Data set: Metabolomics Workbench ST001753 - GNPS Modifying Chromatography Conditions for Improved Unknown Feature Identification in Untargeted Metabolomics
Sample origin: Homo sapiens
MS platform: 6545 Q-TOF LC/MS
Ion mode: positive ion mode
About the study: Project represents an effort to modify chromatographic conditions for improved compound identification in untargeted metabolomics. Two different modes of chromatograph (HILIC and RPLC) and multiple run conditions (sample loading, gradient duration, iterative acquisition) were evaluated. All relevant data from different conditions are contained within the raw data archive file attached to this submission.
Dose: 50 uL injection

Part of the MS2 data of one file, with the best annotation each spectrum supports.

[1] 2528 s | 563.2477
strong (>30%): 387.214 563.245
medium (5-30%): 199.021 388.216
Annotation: Ion C27H40NaO11+, likely [M+Na]+ of C27H40O11; structure open.
Possible structures for C27H40O11 [M+Na]+ (probability): Tetrahydroaldosterone-3-glucuronide, CC12CCC(OC3OC(C(=O)O)C(O)C(O)C3O)CC1CCC1C2C2CC3(C(O)O2)C(C(=O)CO)CCC13 (17%) | CC12CCC(O)CC1CCC1C2C(=O)CC2(C)C1CCC2(O)C(=O)COC1OC(C(=O)O)C(O)C(O)C1O (12%) | other (71%)
Assigned peaks: 199.021 C6H8NaO6+ | 387.214 C21H32NaO5+ | 563.245 C27H40NaO11+ precursor

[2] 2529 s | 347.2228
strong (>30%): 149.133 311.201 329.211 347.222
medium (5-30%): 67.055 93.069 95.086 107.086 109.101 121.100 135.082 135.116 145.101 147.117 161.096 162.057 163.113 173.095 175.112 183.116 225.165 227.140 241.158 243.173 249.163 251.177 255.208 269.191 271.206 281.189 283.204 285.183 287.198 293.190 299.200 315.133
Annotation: The ion is C21H31O4+. Likely class: Steroids and steroid derivatives.
Possible structures (probability): Tetrahydrocortisone, CC12CCC(O)CC1CCC1C2C(=O)CC2(C)C1CCC2(O)C(=O)CO as [M+H-H2O]+ (27%) | 21-hydroxy-5beta-pregnane-3,11,20-trione, CC12CC(=O)C3C(CCC4CC(=O)CCC43C)C1CCC2C(=O)CO as [M+H]+ (14%) | CC12CC(=O)C3C(CCC4CC5OC5CC43C)C1CCC2C(=O)CO as [M+H]+ (8%) | other (51%)
Assigned peaks: 67.055 C5H7+ | 93.069 C7H9+ | 95.086 C7H11+ | 107.086 C8H11+ | 109.101 C8H13+ | 145.101 C11H13+ | 147.117 C11H15+ | 149.133 C11H17+ | 161.096 C11H13O+ | 173.095 C12H13O+ | 175.112 C12H15O+ | 183.116 C14H15+ | 241.158 C17H21O+ | 249.163 C19H21+ loss of C2H10O4 | 271.206 C19H27O+ loss of C2H4O3 | 283.204 C20H27O+ loss of CH2O2 + H2O | 293.190 C21H25O+ loss of 3 H2O | 299.200 C20H27O2+ loss of CH4O2 | 311.201 C21H27O2+ loss of 2 H2O | 329.211 C21H29O3+ loss of H2O | 347.222 C21H31O4+ precursor

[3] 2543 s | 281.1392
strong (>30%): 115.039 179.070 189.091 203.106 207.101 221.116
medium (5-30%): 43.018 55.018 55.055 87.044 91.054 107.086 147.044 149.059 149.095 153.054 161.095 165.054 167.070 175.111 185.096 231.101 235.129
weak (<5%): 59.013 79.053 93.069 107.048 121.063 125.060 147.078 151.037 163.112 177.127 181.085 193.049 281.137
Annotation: The ion is C15H21O5+.
Assigned peaks: 43.018 C2H3O+ | 55.018 C3H3O+ | 55.055 C4H7+ | 79.053 C6H7+ | 87.044 C4H7O2+ | 91.054 C7H7+ | 107.086 C8H11+ | 115.039 C5H7O3+ | 125.060 C7H9O2+ | 147.044 C9H7O2+ | 149.059 C9H9O2+ | 153.054 C8H9O3+ | 163.112 C11H15O+ | 165.054 C9H9O3+ | 167.070 C9H11O3+ | 175.111 C12H15O+ | 179.070 C10H11O3+ | 185.096 C13H13O+ loss of C2H8O4 | 189.091 C12H13O2+ loss of C3H8O3 | 193.049 C10H9O4+ loss of C5H12O | 203.106 C13H15O2+ loss of C2H6O3 | 207.101 C12H15O3+ loss of C3H6O2 | 221.116 C13H17O3+ loss of C2H4O2 | 231.101 C14H15O3+ loss of CH6O2 | 281.137 C15H21O5+ precursor

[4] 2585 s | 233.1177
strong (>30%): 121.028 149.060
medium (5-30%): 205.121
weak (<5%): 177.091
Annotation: The ion is C14H17O3+. Likely class: Organooxygen compounds.
Assigned peaks: 121.028 C7H5O2+ | 149.060 C9H9O2+ loss of C5H8O | 205.121 C13H17O2+ loss of CO

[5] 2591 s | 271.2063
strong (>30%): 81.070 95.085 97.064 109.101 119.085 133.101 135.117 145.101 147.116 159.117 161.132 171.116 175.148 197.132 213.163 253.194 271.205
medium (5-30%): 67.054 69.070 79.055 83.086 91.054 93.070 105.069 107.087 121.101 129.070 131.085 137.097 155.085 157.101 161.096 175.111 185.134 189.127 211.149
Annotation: The ion is C19H27O+. Likely class: Steroids and steroid derivatives.
Possible structures (probability): CC12CCC3C(C=CC4=CCCCC43C)C1CCC2=O as [M+H]+ (25%) | Dehydroepiandrosterone, CC12CCC3C(CC=C4CC(O)CCC43C)C1CCC2=O as [M+H-H2O]+ (10%) | CC12CCC3C(C(O)C=C4CCCCC43C)C1CCC2=O as [M+H-H2O]+ (4%) | other (61%)
Assigned peaks: 67.054 C5H7+ | 69.070 C5H9+ | 79.055 C6H7+ | 81.070 C6H9+ | 83.086 C6H11+ | 91.054 C7H7+ | 93.070 C7H9+ | 95.085 C7H11+ | 97.064 C6H9O+ | 105.069 C8H9+ | 109.101 C8H13+ | 119.085 C9H11+ | 121.101 C9H13+ | 129.070 C10H9+ | 131.085 C10H11+ | 133.101 C10H13+ | 135.117 C10H15+ | 145.101 C11H13+ | 147.116 C11H15+ | 155.085 C12H11+ | 157.101 C12H13+ | 159.117 C12H15+ | 161.096 C11H13O+ | 161.132 C12H17+ | 171.116 C13H15+ | 175.111 C12H15O+ loss of C7H12 | 175.148 C13H19+ loss of C6H8O | 189.127 C13H17O+ loss of C6H10 | 197.132 C15H17+ loss of C4H10O | 211.149 C16H19+ loss of C3H8O | 213.163 C16H21+ loss of C3H6O | 253.194 C19H25+ loss of H2O | 271.205 C19H27O+ precursor

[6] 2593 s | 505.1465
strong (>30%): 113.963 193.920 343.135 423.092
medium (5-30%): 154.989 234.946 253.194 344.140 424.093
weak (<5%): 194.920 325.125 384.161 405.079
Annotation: Unknown.

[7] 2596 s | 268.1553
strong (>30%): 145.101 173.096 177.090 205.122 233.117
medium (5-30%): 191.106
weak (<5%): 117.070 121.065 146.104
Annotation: The ion is C14H22NO4+.
Assigned peaks: 117.070 C9H9+ | 145.101 C11H13+ | 173.096 C12H13O+ loss of C2H9NO3 | 177.090 C11H13O2+ loss of C3H9NO2 | 191.106 C12H15O2+ loss of C2H7NO2 | 205.122 C13H17O2+ loss of CH5NO2 | 233.117 C14H17O3+ loss of H2O + NH3

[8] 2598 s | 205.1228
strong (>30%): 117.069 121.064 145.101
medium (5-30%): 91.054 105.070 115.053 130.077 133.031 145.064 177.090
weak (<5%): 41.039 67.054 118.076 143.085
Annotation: The ion is C13H17O2+.
Assigned peaks: 91.054 C7H7+ | 105.070 C8H9+ | 115.053 C9H7+ loss of C4H10O2 | 117.069 C9H9+ loss of C4H8O2 | 121.064 C8H9O+ loss of C5H8O | 143.085 C11H11+ loss of C2H6O2 | 145.064 C10H9O+ loss of C3H8O | 145.101 C11H13+ loss of C2H4O2

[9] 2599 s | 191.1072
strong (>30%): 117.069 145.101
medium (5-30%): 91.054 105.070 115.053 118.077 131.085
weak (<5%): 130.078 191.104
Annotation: The ion is C12H15O2+.
Assigned peaks: 91.054 C7H7+ | 105.070 C8H9+ loss of C4H6O2 | 115.053 C9H7+ loss of C3H8O2 | 117.069 C9H9+ loss of C3H6O2 | 118.077 C9H10+• | 131.085 C10H11+ loss of C2H4O2 | 145.101 C11H13+ loss of CH2O2 | 191.104 C12H15O2+ precursor

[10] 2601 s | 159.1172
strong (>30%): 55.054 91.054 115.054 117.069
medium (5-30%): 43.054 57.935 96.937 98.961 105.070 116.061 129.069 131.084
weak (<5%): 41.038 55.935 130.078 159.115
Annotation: The ion is C12H15+.
Assigned peaks: 43.054 C3H7+ | 55.054 C4H7+ | 91.054 C7H7+ loss of C5H8 | 105.070 C8H9+ loss of C4H6 | 115.054 C9H7+ loss of C3H8 | 117.069 C9H9+ loss of C3H6 | 129.069 C10H9+ loss of C2H6 | 131.084 C10H11+ loss of C2H4 | 159.115 C12H15+ precursor

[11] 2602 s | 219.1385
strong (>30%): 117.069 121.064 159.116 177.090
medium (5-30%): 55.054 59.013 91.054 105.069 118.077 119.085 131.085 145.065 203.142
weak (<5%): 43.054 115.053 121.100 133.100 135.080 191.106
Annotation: The ion is C14H19O2+.
Assigned peaks: 43.054 C3H7+ | 55.054 C4H7+ | 59.013 C2H3O2+ | 91.054 C7H7+ | 105.069 C8H9+ | 117.069 C9H9+ | 119.085 C9H11+ | 121.064 C8H9O+ loss of C6H10O | 131.085 C10H11+ loss of C4H8O2 | 133.100 C10H13+ loss of C4H6O2 | 135.080 C9H11O+ loss of C5H8O | 145.065 C10H9O+ loss of C4H10O | 159.116 C12H15+ loss of C2H4O2 | 177.090 C11H13O2+ loss of C3H6 | 191.106 C12H15O2+ loss of C2H4

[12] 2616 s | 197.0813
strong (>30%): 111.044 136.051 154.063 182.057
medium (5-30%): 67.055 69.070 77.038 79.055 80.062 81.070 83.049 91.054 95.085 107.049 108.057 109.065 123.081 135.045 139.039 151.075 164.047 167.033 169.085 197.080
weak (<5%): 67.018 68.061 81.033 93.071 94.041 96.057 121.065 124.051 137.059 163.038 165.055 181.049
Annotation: Ion C10H13O4+, likely [M+H]+ of C10H12O4; structure open.
Possible structures for C10H12O4 [M+H]+ (probability): 2,6-dimethoxy-3,5-dimethylcyclohexa-2,5-diene-1,4-dione, COC1=C(C)C(=O)C(C)=C(OC)C1=O (7%) | Aurantiogliocladin, COC1=C(OC)C(=O)C(C)=C(C)C1=O (5%) | 4,5-dimethoxy-3,6-dimethylcyclohexa-3,5-diene-1,2-dione, COC1=C(C)C(=O)C(=O)C(C)=C1OC (4%) | other (84%)
Assigned peaks: 67.055 C5H7+ | 69.070 C5H9+ | 77.038 C6H5+ | 81.070 C6H9+ | 83.049 C5H7O+ | 91.054 C7H7+ | 95.085 C7H11+ | 107.049 C7H7O+ loss of C3H6O3 | 108.057 C7H8O+• | 109.065 C7H9O+ loss of C3H4O3 | 111.044 C6H7O2+ loss of C4H6O2 | 123.081 C8H11O+ loss of C2H2O3 | 136.051 C8H8O2+• | 137.059 C8H9O2+ loss of C2H4O2 | 139.039 C7H7O3+ loss of C3H6O | 151.075 C9H11O2+ loss of CH2O2 | 154.063 C8H10O3+• | 163.038 C9H7O3+ loss of CH6O | 164.047 C9H8O3+• | 167.033 C8H7O4+ loss of C2H6 | 169.085 C9H13O3+ loss of CO | 181.049 C9H9O4+ loss of CH4 | 182.057 C9H10O4+• | 197.080 C10H13O4+ precursor

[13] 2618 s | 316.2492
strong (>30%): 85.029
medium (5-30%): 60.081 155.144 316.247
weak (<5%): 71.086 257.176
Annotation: C17H33NO4, seen as [M+H]+: CAR 10:0.
Assigned peaks: 60.081 C3H10N+ | 71.086 C5H11+ | 85.029 C4H5O2+ | 316.247 C17H34NO4+ precursor

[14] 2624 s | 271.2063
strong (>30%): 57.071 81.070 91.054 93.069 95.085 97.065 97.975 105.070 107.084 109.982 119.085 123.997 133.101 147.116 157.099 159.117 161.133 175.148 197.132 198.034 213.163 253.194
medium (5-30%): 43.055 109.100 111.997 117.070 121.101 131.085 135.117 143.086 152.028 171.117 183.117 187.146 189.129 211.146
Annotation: Not annotated.

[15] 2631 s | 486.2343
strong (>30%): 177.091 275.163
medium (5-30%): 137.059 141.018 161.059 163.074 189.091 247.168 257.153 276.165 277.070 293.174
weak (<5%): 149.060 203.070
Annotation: Ion C23H36NO10+, likely [M+NH4]+ of C23H32O10; structure open.
Assigned peaks: 137.059 C8H9O2+ | 141.018 C6H5O4+ | 149.060 C9H9O2+ | 161.059 C10H9O2+ | 177.091 C11H13O2+ | 189.091 C12H13O2+ | 247.168 C16H23O2+ | 257.153 C17H21O2+ | 275.163 C17H23O3+ | 293.174 C17H25O4+

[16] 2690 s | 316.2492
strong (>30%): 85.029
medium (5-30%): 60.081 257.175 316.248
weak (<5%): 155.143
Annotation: [M+H]+ of CAR 10:0, C17H33NO4; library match, given at the level the spectrum supports. Branching and the place of the chain on the backbone are not determined. Belongs to acylcarnitine.
Assigned peaks: 60.081 C3H10N+ | 85.029 C4H5O2+ | 155.143 C10H19O+ | 257.175 C14H25O4+ loss of C3H9N | 316.248 C17H34NO4+ precursor

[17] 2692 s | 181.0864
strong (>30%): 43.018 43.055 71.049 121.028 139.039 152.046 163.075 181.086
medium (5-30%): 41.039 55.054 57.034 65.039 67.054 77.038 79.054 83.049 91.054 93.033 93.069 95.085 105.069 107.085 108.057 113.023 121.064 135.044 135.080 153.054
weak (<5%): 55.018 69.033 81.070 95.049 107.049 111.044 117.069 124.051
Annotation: The ion is C10H13O3+. Possibly formed in the source.
Assigned peaks: 41.039 C3H5+ | 43.018 C2H3O+ | 43.055 C3H7+ | 55.054 C4H7+ | 57.034 C3H5O+ | 65.039 C5H5+ | 67.054 C5H7+ | 69.033 C4H5O+ | 71.049 C4H7O+ | 77.038 C6H5+ | 79.054 C6H7+ | 83.049 C5H7O+ loss of C5H6O2 | 91.054 C7H7+ loss of C3H6O3 | 93.033 C6H5O+ loss of C4H8O2 | 93.069 C7H9+ loss of C3H4O3 | 95.049 C6H7O+ loss of C4H6O2 | 95.085 C7H11+ loss of C3H2O3 | 105.069 C8H9+ loss of C2H4O3 | 107.049 C7H7O+ loss of C3H6O2 | 107.085 C8H11+ loss of C2H2O3 | 108.057 C7H8O+• | 113.023 C5H5O3+ loss of C5H8 | 121.028 C7H5O2+ loss of C3H8O | 121.064 C8H9O+ loss of C2H4O2 | 135.044 C8H7O2+ loss of C2H6O | 135.080 C9H11O+ loss of CH2O2 | 139.039 C7H7O3+ loss of C3H6 | 152.046 C8H8O3+• | 153.054 C8H9O3+ loss of C2H4 | 163.075 C10H11O2+ loss of H2O | 181.086 C10H13O3+ precursor

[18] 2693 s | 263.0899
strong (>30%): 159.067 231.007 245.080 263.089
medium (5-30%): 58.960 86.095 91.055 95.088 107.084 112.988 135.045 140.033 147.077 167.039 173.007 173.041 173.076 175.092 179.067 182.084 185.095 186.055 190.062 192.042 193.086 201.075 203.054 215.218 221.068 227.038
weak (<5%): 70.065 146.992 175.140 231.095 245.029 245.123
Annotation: Unassigned.
